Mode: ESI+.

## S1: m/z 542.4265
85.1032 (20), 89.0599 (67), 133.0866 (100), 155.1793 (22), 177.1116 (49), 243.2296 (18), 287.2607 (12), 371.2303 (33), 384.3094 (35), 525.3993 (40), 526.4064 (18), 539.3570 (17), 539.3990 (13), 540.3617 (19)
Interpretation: Likely formula C27H56O9 ([M+NH4]+, ion C27H60NO9+). Observed at 450 s.
Assigned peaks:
- m/z 525.3993 C27H57O9+
- m/z 287.2607 C20H33N+•
- m/z 177.1116 C8H17O4+
- m/z 155.1793 C11H23+
- m/z 133.0866 C6H13O3+
- m/z 89.0599 C4H9O2+
Structure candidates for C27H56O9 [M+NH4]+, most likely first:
- 0.50 CCCCCCCCCCCOCCOCCOCCOCCOCCOCCOCCOCCO
- 0.50 other

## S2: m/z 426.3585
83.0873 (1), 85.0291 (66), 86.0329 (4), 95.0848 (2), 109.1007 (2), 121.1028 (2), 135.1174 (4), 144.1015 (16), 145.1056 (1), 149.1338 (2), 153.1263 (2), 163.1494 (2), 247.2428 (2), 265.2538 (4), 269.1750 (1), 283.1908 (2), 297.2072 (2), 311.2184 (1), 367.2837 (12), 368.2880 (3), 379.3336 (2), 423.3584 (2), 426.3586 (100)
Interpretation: Fragments are those of a acylcarnitine. Mass fits CAR 18:1, C25H47NO4, as [M+H]+. Observed at 454 s.
Assigned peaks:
- m/z 426.3586 C25H48NO4+ precursor
- m/z 367.2837 C22H39O4+
- m/z 144.1015 C7H14NO2+
- m/z 135.1174 C10H15+
- m/z 85.0291 C4H5O2+

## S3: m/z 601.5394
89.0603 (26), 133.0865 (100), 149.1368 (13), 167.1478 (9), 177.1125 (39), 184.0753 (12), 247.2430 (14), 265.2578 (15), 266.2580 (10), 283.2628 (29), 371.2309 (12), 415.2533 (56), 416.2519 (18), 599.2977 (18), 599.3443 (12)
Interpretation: Ion formula C36H73O6+; adduct and structure open. Observed at 463 s.
Assigned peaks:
- m/z 283.2628 C18H35O2+
- m/z 247.2430 C18H31+
Structure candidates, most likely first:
- 0.16 2-hydroxyoctadecanoate, CCCCCCCCCCCCCCCCC(O)C(=O)O as [2M+H]+
- 0.05 2-(hydroxymethyl)-6-triacontoxyoxane-3,4,5-triol, CCCCCCCCCCCCCCCCCCCCCCCCCCCCCCOC1OC(CO)C(O)C(O)C1O as [M+H]+
- 0.79 other

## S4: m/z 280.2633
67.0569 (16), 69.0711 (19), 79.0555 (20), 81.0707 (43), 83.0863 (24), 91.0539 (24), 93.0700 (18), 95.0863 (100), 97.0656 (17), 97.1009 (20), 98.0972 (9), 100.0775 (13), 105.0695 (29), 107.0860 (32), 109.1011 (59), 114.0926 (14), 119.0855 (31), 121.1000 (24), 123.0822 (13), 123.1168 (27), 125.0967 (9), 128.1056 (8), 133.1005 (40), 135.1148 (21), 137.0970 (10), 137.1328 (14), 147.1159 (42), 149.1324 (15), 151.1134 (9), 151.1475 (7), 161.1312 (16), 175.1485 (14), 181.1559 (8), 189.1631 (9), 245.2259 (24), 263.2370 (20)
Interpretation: Ion formula C18H34NO+; adduct and structure open. Observed at 480 s.
Assigned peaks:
- m/z 263.2370 C18H31O+
- m/z 245.2259 C18H29+
- m/z 151.1475 C11H19+
- m/z 149.1324 C11H17+
- m/z 137.1328 C10H17+
- m/z 137.0970 C9H13O+
- m/z 133.1005 C10H13+
- m/z 125.0967 C8H13O+
- m/z 123.1168 C9H15+
- m/z 119.0855 C9H11+
- m/z 109.1011 C8H13+
- m/z 107.0860 C8H11+
- m/z 105.0695 C8H9+
- m/z 98.0972 C6H12N+
- m/z 97.1009 C7H13+
- m/z 97.0656 C6H9O+
- m/z 95.0863 C7H11+
- m/z 93.0700 C7H9+
- m/z 91.0539 C7H7+
- m/z 83.0863 C6H11+
- m/z 81.0707 C6H9+

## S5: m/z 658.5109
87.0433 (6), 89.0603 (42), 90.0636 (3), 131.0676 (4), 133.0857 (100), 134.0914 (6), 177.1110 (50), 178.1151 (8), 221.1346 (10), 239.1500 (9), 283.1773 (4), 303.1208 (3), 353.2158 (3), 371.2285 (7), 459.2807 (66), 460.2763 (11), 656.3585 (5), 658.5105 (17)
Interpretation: Likely formula C33H68O11 ([M+NH4]+, ion C33H72NO11+). Class: Organooxygen compounds. Observed at 485 s.
Assigned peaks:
- m/z 658.5105 C33H72NO11+ precursor
- m/z 460.2763 C19H42NO11+
- m/z 459.2807 C20H43O11+
- m/z 371.2285 C16H35O9+
- m/z 239.1500 C10H23O6+
- m/z 133.0857 C6H13O3+
- m/z 89.0603 C4H9O2+
- m/z 87.0433 C4H7O2+
Structure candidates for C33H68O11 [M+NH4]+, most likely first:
- 0.13 CCCCCCCCCCCC(C)OCCOCCOCCOCCOCCOCCOCCOCCOCCOCCO
- 0.11 C13-Alcohol-10-ethoxylate, CCCCCCCCCCCCCOCCOCCOCCOCCOCCOCCOCCOCCOCCOCCO
- 0.76 other

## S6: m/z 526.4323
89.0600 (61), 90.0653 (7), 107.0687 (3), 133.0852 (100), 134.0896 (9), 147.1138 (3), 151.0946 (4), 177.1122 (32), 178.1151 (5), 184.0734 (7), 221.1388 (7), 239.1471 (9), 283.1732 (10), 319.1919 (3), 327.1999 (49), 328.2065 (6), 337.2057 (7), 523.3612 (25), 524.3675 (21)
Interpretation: Unknown. Observed at 488 s.

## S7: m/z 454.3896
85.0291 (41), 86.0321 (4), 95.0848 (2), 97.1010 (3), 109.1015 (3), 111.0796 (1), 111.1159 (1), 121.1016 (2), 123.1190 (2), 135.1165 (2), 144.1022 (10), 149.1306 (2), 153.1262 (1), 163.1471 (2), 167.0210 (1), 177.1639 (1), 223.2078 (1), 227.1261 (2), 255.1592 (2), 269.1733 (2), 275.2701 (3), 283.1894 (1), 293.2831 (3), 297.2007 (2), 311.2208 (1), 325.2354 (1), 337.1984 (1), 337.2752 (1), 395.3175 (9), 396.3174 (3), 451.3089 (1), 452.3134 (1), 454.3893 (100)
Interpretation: [M+H]+ of CAR 20:1, C27H51NO4 (rule-based lipid annotation). Observed at 490 s.
Assigned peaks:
- m/z 454.3893 C27H52NO4+ precursor
- m/z 293.2831 C20H37O+
- m/z 255.1592 C14H23O4+
- m/z 144.1022 C7H14NO2+
- m/z 135.1165 C10H15+
- m/z 121.1016 C9H13+
- m/z 109.1015 C8H13+
- m/z 97.1010 C7H13+
- m/z 85.0291 C4H5O2+

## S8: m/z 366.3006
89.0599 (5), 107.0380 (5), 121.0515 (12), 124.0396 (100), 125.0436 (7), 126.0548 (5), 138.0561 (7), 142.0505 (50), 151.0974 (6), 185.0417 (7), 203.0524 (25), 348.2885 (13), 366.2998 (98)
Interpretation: Likely formula C22H39NO3 ([M+H]+, ion C22H40NO3+). Observed at 513 s.
Assigned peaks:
- m/z 366.2998 C22H40NO3+ precursor
- m/z 348.2885 C22H38NO2+
- m/z 142.0505 C6H8NO3+
- m/z 126.0548 C6H8NO2+
- m/z 124.0396 C6H6NO2+
- m/z 121.0515 C7H7NO+•

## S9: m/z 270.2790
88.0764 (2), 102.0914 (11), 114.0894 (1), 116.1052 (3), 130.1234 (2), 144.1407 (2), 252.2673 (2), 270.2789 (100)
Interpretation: Likely formula C17H35NO ([M+H]+, ion C17H36NO+). Class: Fatty Acyls. Observed at 514 s.
Assigned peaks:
- m/z 270.2789 C17H36NO+ precursor
- m/z 130.1234 C7H16NO+
- m/z 102.0914 C5H12NO+
- m/z 88.0764 C4H10NO+

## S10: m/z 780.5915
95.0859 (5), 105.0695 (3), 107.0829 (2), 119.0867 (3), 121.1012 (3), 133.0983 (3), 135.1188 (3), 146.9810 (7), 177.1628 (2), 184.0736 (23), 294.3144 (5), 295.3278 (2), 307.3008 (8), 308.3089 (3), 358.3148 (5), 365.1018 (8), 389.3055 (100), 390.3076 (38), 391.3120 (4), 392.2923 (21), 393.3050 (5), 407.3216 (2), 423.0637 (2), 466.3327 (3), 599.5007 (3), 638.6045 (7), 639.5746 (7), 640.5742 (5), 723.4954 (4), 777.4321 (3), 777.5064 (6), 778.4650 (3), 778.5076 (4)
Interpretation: Ion formula C45H83NO7P+; adduct and structure open. Class: Glycerophospholipids. Observed at 517 s.
Assigned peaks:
- m/z 392.2923 C20H43NO4P+
- m/z 389.3055 C25H41O3+
- m/z 307.3008 C21H39O+
- m/z 184.0736 C5H15NO4P+
- m/z 95.0859 C7H11+

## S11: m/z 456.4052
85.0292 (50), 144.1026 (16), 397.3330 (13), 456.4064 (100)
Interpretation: Ion formula C27H54NO4+; adduct and structure open. Class: Fatty Acyls. Observed at 523 s.
Assigned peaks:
- m/z 456.4064 C27H54NO4+ precursor
- m/z 397.3330 C24H45O4+
- m/z 144.1026 C7H14NO2+
- m/z 85.0292 C4H5O2+

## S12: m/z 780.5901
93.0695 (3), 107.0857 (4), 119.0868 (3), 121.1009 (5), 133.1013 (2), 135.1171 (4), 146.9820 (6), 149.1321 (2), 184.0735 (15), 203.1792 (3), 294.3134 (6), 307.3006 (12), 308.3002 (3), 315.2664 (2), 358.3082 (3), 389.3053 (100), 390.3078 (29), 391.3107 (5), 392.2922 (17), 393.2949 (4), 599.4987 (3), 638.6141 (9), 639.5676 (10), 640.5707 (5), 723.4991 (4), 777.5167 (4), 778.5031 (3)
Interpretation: Ion formula C45H83NO7P+; adduct and structure open. Observed at 539 s.
Assigned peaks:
- m/z 392.2922 C20H43NO4P+
- m/z 389.3053 C25H41O3+
- m/z 307.3006 C21H39O+
- m/z 184.0735 C5H15NO4P+
- m/z 135.1171 C10H15+
- m/z 121.1009 C9H13+

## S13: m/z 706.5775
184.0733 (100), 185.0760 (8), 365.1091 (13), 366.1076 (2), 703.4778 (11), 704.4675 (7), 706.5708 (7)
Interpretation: [M+H]+ of PC O-31:0, C39H80NO7P (rule-based lipid annotation). Observed at 541 s.
Assigned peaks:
- m/z 706.5708 C39H81NO7P+ precursor
- m/z 184.0733 C5H15NO4P+

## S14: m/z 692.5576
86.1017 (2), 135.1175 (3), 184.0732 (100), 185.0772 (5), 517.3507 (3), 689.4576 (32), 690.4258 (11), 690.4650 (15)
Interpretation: Level 3: PC O-30:0 | C38H78NO7P | [M+H]+. Observed at 546 s.
Assigned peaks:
- m/z 184.0732 C5H15NO4P+

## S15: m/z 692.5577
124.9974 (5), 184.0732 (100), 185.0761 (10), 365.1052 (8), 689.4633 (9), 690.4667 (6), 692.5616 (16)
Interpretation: Level 3: PC O-30:0 | C38H78NO7P | [M+H]+. Only the total of carbons and double bonds is known. Observed at 581 s.
Assigned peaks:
- m/z 692.5616 C38H79NO7P+ precursor
- m/z 184.0732 C5H15NO4P+

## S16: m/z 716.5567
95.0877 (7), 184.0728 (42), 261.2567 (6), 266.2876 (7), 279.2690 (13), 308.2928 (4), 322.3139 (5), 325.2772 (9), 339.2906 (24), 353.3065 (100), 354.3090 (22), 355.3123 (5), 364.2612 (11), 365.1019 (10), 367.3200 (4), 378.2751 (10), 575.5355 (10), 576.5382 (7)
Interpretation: Ion formula C40H79NO7P+; adduct and structure open. Class: Glycerophospholipids. Observed at 594 s.
Assigned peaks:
- m/z 378.2751 C23H38O4+•
- m/z 367.3200 C23H43O3+
- m/z 364.2612 C18H39NO4P+
- m/z 353.3065 C22H41O3+
- m/z 339.2906 C21H39O3+
- m/z 279.2690 C19H35O+
- m/z 184.0728 C5H15NO4P+

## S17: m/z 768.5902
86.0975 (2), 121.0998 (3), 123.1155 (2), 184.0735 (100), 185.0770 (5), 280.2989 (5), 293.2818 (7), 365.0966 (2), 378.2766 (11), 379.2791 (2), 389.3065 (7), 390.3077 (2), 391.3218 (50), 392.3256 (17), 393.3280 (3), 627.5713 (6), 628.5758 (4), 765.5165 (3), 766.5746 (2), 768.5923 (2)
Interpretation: Ion formula C44H83NO7P+; adduct and structure open. Class: Glycerophospholipids. Observed at 594 s.
Assigned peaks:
- m/z 768.5923 C44H83NO7P+ precursor
- m/z 627.5713 C42H75O3+
- m/z 391.3218 C25H43O3+
- m/z 389.3065 C25H41O3+
- m/z 378.2766 C19H41NO4P+
- m/z 280.2989 C19H38N+
- m/z 184.0735 C5H15NO4P+

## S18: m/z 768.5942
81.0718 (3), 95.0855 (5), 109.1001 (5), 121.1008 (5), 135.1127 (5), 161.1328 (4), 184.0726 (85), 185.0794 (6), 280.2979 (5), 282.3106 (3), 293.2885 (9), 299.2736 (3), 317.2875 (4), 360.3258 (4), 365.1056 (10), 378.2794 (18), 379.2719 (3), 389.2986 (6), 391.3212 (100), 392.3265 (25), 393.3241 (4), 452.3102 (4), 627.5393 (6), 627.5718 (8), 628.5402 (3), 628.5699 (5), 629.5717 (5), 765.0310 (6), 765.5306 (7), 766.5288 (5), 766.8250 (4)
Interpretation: Ion formula C44H83NO7P+; adduct and structure open. Class: Glycerophospholipids. Observed at 627 s.
Assigned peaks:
- m/z 627.5718 C42H75O3+
- m/z 391.3212 C25H43O3+
- m/z 378.2794 C26H36NO+
- m/z 360.3258 C24H42NO+
- m/z 184.0726 C5H15NO4P+
- m/z 121.1008 C9H13+
- m/z 95.0855 C7H11+

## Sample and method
Source given for the study: food metagenome
MS platform: maXis
Extract: ethanol-water
Material: food
Method: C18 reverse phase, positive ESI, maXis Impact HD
Project: GFOP - Food - Plate1-26;28
